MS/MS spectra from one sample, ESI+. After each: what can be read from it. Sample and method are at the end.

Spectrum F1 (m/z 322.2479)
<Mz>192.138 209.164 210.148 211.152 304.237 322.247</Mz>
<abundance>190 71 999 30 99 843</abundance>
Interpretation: Main product ions: 304.237 C18H30N3O+, 210.148 C12H20NO2+, 209.164 C12H21N2O+, 192.138 C12H18NO+. C18H32N3O2+; most likely C18H31N3O2 as [M+H]+. No structure assigned. Confidence 0.76. Eluted at 5.5 min.

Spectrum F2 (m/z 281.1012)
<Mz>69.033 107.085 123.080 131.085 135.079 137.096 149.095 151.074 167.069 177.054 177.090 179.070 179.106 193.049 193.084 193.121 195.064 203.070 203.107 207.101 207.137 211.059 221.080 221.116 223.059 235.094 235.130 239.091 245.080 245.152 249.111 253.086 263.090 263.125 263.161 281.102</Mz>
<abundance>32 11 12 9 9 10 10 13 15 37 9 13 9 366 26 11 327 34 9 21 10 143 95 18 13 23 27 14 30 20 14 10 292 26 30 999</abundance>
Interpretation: Fragment formulas: 263.090 C14H15O5+, 195.064 C10H11O4+, 193.049 C10H9O4+. Ion formula C14H17O6+; adduct and structure open. Confidence 1.00. Eluted at 5.4 min.

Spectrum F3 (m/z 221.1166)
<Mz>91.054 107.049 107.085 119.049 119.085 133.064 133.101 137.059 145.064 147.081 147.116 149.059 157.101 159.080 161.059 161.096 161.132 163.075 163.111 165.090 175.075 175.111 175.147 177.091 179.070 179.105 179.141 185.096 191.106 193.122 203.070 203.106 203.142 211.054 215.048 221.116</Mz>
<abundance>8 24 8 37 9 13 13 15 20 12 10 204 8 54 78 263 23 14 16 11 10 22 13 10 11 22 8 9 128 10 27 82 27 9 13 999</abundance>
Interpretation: Fragment formulas: 203.106 C13H15O2+, 191.106 C12H15O2+, 161.096 C11H13O+, 149.059 C9H9O2+. Ion formula C13H17O3+; adduct and structure open. Confidence 1.00. Eluted at 5.4 min.

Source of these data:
Source given for the study: environmental samples
Instrument: LTQ Orbitrap Elite
Study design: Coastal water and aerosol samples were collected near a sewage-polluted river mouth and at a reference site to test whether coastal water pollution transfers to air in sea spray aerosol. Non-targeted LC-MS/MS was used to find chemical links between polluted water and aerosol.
Run details: material: sea spray aerosol on filter
Title: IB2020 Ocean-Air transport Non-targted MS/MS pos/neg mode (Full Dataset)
